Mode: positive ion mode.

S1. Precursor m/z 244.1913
81.070 Th / 42 = C6H9+
91.054 Th / 17 = C7H7+
93.070 Th / 17 = C7H9+
95.086 Th / 25 = C7H11+
97.065 Th / 20 = C6H9O+
107.086 Th / 25 = C8H11+
111.081 Th / 19 = C7H11O+
121.101 Th / 28 = C9H13+
131.086 Th / 20 = C10H11+
133.101 Th / 72 = C10H13+
149.096 Th / 11 = C10H13O+ (C3H13NO2 lost)
149.133 Th / 27 = C11H17+ (C2H9NO3 lost)
151.112 Th / 11
163.148 Th / 25 = C12H19+ (CH7NO3 lost)
167.144 Th / 16
173.133 Th / 41 = C13H17+ (H9NO3 lost)
181.122 Th / 12
191.143 Th / 32 = C13H19O+ (2 H2O + NH3 lost)
209.154 Th / 100 = C13H21O2+ (H2O + NH3 lost)
226.181 Th / 11
227.128 Th / 12
227.164 Th / 15
Interpretation: Level 3: C13H22O3 | [M+NH4]+ | 2-(6-hydroxy-6-methyloctyl)-2H-furan-5-one or isomer | CCC(C)(O)CCCCCC1C=CC(=O)O1 Alternative with the same formula: 2-(7-hydroxy-6-methyloctyl)-2H-furan-5-one (CC(O)C(C)CCCCCC1C=CC(=O)O1). (Organoheterocyclic compounds > Dihydrofurans). Eluted at 375 s.

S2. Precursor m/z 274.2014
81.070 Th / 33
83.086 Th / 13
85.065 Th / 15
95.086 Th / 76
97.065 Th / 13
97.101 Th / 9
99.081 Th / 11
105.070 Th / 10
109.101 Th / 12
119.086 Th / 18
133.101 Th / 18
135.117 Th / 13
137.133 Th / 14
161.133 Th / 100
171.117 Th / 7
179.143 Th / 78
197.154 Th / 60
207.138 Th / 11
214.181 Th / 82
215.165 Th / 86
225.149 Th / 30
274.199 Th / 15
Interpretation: Unknown. Eluted at 422 s.

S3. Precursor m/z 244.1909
81.070 Th / 9 = C6H9+
83.086 Th / 7 = C6H11+
93.070 Th / 3
95.086 Th / 7 = C7H11+
97.065 Th / 2
97.101 Th / 5 = C7H13+
107.086 Th / 7 = C8H11+
111.081 Th / 3 = C7H11O+
121.101 Th / 6 = C9H13+
124.112 Th / 3
138.128 Th / 2
163.148 Th / 16 = C12H19+ (CH7NO3 lost)
173.133 Th / 5 = C13H17+ (H9NO3 lost)
180.175 Th / 31 = C12H22N+ (CH2O2 + H2O lost)
181.159 Th / 6 = C12H21O+ (CH5NO2 lost)
198.185 Th / 5 = C12H24NO+ (CH2O2 lost)
208.170 Th / 7
226.180 Th / 100 = C13H24NO2+ (H2O lost)
Interpretation: [M+H]+, C13H25NO3, CCCCCCCCCCC(=O)NCC(=O)O, N-Undecanoylglycine [level 2] The spectrum does not place double bonds or branches. Eluted at 441 s.

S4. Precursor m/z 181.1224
79.054 Th / 1 = C6H7+
81.070 Th / 2 = C6H9+
91.054 Th / 1 = C7H7+ (C4H10O2 lost)
93.070 Th / 4 = C7H9+ (C4H8O2 lost)
95.086 Th / 5 = C7H11+ (C4H6O2 lost)
97.065 Th / 1 = C6H9O+ (C5H8O lost)
105.070 Th / 1 = C8H9+ (C3H8O2 lost)
107.086 Th / 11 = C8H11+ (C3H6O2 lost)
109.101 Th / 1 = C8H13+ (C3H4O2 lost)
119.086 Th / 1 = C9H11+ (C2H6O2 lost)
121.065 Th / 1 = C8H9O+ (C3H8O lost)
121.101 Th / 7 = C9H13+ (C2H4O2 lost)
123.081 Th / 2 = C8H11O+ (C3H6O lost)
125.060 Th / 2 = C7H9O2+ (C4H8 lost)
135.117 Th / 21 = C10H15+ (CH2O2 lost)
137.133 Th / 1 = C10H17+ (CO2 lost)
139.076 Th / 4 = C8H11O2+ (C3H6 lost)
145.101 Th / 5 = C11H13+ (2 H2O lost)
149.096 Th / 1
153.128 Th / 1 = C10H17O+ (CO lost)
163.112 Th / 18 = C11H15O+ (H2O lost)
181.122 Th / 100 = precursor
Interpretation: [M+H]+ of Dihydroactinidiolide (C11H16O2); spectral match. CC1(C)CCCC2(C)OC(=O)C=C12. Eluted at 470 s.

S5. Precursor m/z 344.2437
84.045 Th / 29 = C4H6NO+
85.101 Th / 4 = C6H13+
95.086 Th / 6 = C7H11+
98.060 Th / 17 = C5H8NO+
102.055 Th / 6 = C4H8NO2+
109.101 Th / 6 = C8H13+
116.071 Th / 72 = C5H10NO2+
130.050 Th / 66 = C5H8NO3+
144.066 Th / 20 = C6H10NO3+
145.050 Th / 7 = C6H9O4+
162.076 Th / 100 = C6H12NO4+
183.175 Th / 3 = C12H23O+
281.209 Th / 4
303.175 Th / 12
326.284 Th / 4
344.242 Th / 55 = precursor
Interpretation: [M+H]+, C18H33NO5, CCCCCCCCCCCC(=O)NC(CCCC(=O)O)C(=O)O, aminoadipic-acid-C12:0 [level 2] Chain, branch and double-bond positions are not determined. Eluted at 609 s.

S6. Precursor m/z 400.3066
89.060 Th / 42
93.070 Th / 7
121.065 Th / 57 = C8H9O+
133.086 Th / 23
147.081 Th / 5
165.091 Th / 40 = C10H13O2+
177.113 Th / 6
183.102 Th / 4
209.118 Th / 11
227.128 Th / 3
233.191 Th / 5
271.154 Th / 100 = C14H23O5+
277.216 Th / 5
383.280 Th / 9
400.302 Th / 5 = precursor
Interpretation: Tentative: misoprostol (C22H38O5, [M+NH4]+), CCCCC(C)(O)CC=CC1C(O)CC(=O)C1CCCCCCC(=O)OC, or a close isomer. Ambiguous: Unoprostone (CCCCCCCC(=O)CCC1C(O)CC(O)C1CC=CCCCC(=O)O) fits too. Compound class: Lipids and lipid-like molecules / Fatty Acyls. Eluted at 633 s.

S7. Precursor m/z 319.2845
81.070 Th / 3
85.101 Th / 41 = C6H13+
89.060 Th / 100
93.070 Th / 2
95.085 Th / 3
99.117 Th / 3 = C7H15+
107.070 Th / 6 = C4H11O3+
107.085 Th / 2
109.102 Th / 4
119.086 Th / 2
121.101 Th / 3
133.086 Th / 23
145.101 Th / 2
151.097 Th / 50 = C6H15O4+
159.117 Th / 3
173.133 Th / 2
185.133 Th / 2
269.226 Th / 8
301.215 Th / 2
319.285 Th / 3 = precursor
Interpretation: Level 3: C18H38O4 | [M+H]+ | Triethylene Glycol Monododecyl Ether or isomer | C(CCC)CCCCCCCCOCCOCCOCCO Chain isomers are possible. Eluted at 638 s.

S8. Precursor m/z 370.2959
85.101 Th / 23 = C6H13+
89.060 Th / 35
93.070 Th / 11 = C7H9+
121.065 Th / 84 = C8H9O+
133.086 Th / 22
139.076 Th / 9 = C8H11O2+
147.080 Th / 5 = C10H11O+
165.091 Th / 64 = C10H13O2+
209.117 Th / 5
227.128 Th / 100 = C12H19O4+
329.191 Th / 7
Interpretation: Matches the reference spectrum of MG 18:3: C21H36O4, ion [M+NH4]+. Class: monoacylglycerol. Eluted at 645 s.

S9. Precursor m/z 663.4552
327.078 Th / 27
383.141 Th / 45 = C22H24O4P+
439.204 Th / 59 = C26H32O4P+
495.266 Th / 100 = C30H40O4P+
551.329 Th / 68 = C34H48O4P+
607.393 Th / 40 = C38H56O4P+ (C4H8 lost)
663.459 Th / 7 = precursor
Interpretation: [M+H]+ of Tris(2,4-di-tert-butylphenyl)phosphate (C42H63O4P); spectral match. CC(C)(C)c1ccc(OP(=O)(Oc2ccc(C(C)(C)C)cc2C(C)(C)C)Oc2ccc(C(C)(C)C)cc2C(C)(C)C)c(C(C)(C)C)c1. Class: Organic acids and derivatives / Organic phosphoric acids and derivatives. Eluted at 667 s.

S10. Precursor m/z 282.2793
81.070 Th / 31 = C6H9+
83.086 Th / 44 = C6H11+
85.101 Th / 11 = C6H13+
93.070 Th / 12 = C7H9+
95.086 Th / 33 = C7H11+
97.065 Th / 15 = C6H9O+
97.101 Th / 51 = C7H13+
100.076 Th / 17 = C5H10NO+
107.086 Th / 14 = C8H11+
109.101 Th / 20 = C8H13+
111.081 Th / 17 = C7H11O+
111.117 Th / 24 = C8H15+
114.091 Th / 18 = C6H12NO+
121.101 Th / 26 = C9H13+
135.117 Th / 27 = C10H15+
149.133 Th / 20 = C11H17+
163.148 Th / 14
177.164 Th / 11
191.180 Th / 11
247.242 Th / 42 = C18H31+ (H2O + NH3 lost)
265.253 Th / 41 = C18H33O+ (NH3 lost)
282.279 Th / 100 = precursor
Interpretation: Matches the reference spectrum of FA 18:1 amide: C18H35NO, ion [M+H]+. Compound class: fatty acid amide. Eluted at 673 s.

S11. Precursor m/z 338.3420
81.070 Th / 33 = C6H9+
83.086 Th / 59 = C6H11+
85.101 Th / 16 = C6H13+
93.070 Th / 14 = C7H9+
95.086 Th / 38 = C7H11+
97.065 Th / 16 = C6H9O+
97.101 Th / 58 = C7H13+
100.076 Th / 19 = C5H10NO+
107.086 Th / 16 = C8H11+
109.101 Th / 28 = C8H13+
111.081 Th / 17 = C7H11O+
111.117 Th / 29 = C8H15+
114.091 Th / 19 = C6H12NO+
121.101 Th / 27 = C9H13+
123.117 Th / 15 = C9H15+
128.107 Th / 13 = C7H14NO+
135.117 Th / 32 = C10H15+
149.133 Th / 23 = C11H17+
163.148 Th / 12 = C12H19+
303.305 Th / 36 = C22H39+ (H2O + NH3 lost)
321.315 Th / 44 = C22H41O+ (NH3 lost)
338.342 Th / 100 = precursor
Interpretation: [M+H]+ of FA 22:1 amide, C22H43NO; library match, given at the level the spectrum supports. (fatty acid amide). Eluted at 745 s.

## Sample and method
Source given for the study: environmental samples
Instrument: Q Exactive
Setting: coral reef, Moorea
Material: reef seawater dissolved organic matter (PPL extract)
Extract: solid-phase extraction (PPL)
Project: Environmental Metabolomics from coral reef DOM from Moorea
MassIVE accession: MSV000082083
